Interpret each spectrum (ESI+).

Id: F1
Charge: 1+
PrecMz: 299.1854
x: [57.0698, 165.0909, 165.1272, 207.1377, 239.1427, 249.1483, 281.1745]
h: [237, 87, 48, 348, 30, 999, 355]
label: ["C4H9+", "C10H13O2+ loss of C6H14O3", "C11H17O+ loss of C5H10O4", "C13H19O2+ loss of C3H8O3", null, "C15H21O3+ loss of CH6O2", "C16H25O4+ loss of H2O"]
Interpretation: Ion formula C16H27O5+; adduct and structure open. (p = 1.00). Elutes at 9.2 min.

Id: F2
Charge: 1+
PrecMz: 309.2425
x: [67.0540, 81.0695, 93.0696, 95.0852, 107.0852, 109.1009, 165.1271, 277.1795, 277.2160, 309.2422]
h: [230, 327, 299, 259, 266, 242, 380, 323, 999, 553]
label: ["C5H7+", "C6H9+", "C7H9+", "C7H11+", "C8H11+", "C8H13+", "C11H17O+ loss of C8H16O2", null, "C18H29O2+ loss of CH4O", "precursor"]
Interpretation: Ion formula C19H33O3+; adduct and structure open. (p = 1.00). Elutes at 9.1 min.

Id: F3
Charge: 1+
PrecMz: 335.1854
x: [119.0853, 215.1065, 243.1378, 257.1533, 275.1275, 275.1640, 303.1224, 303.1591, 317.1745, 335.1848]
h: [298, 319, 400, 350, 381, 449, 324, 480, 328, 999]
label: ["C9H11+", "C14H15O2+ loss of C5H12O3", "C16H19O2+ loss of C3H8O3", "C17H21O2+ loss of C2H6O3", "C16H19O4+ loss of C3H8O", "C17H23O3+ loss of C2H4O2", null, "C18H23O4+ loss of CH4O", "C19H25O4+ loss of H2O", "precursor"]
Interpretation: Ion formula C19H27O5+; adduct and structure open. (p = 1.00). Elutes at 9.1 min.

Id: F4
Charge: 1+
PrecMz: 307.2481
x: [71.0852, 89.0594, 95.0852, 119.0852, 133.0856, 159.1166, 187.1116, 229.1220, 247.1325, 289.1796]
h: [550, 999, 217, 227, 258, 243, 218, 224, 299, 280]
label: ["C5H11+", "C4H9O2+", "C7H11+", "C9H11+ loss of C7H24O5", "C6H13O3+ loss of C10H22O2", "C12H15+ loss of C4H20O5", null, null, null, null]
Interpretation: Likely formula C16H34O5 ([M+H]+, ion C16H35O5+). (p = 0.92). Elutes at 9.1 min.

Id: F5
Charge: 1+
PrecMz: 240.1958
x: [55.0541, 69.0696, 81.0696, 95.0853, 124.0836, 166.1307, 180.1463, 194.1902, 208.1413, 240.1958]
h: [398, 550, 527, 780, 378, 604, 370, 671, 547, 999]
label: ["C4H7+ loss of C10H19NO2", "C5H9+ loss of C9H17NO2", "C6H9+ loss of C8H17NO2", "C7H11+ loss of C7H15NO2", null, null, null, "C13H24N+ loss of CH2O2", null, "precursor"]
Interpretation: Ion formula C14H26NO2+; adduct and structure open. (p = 0.99). Elutes at 9.1 min.

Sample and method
MS platform: Orbitrap Fusion Lumos
Material: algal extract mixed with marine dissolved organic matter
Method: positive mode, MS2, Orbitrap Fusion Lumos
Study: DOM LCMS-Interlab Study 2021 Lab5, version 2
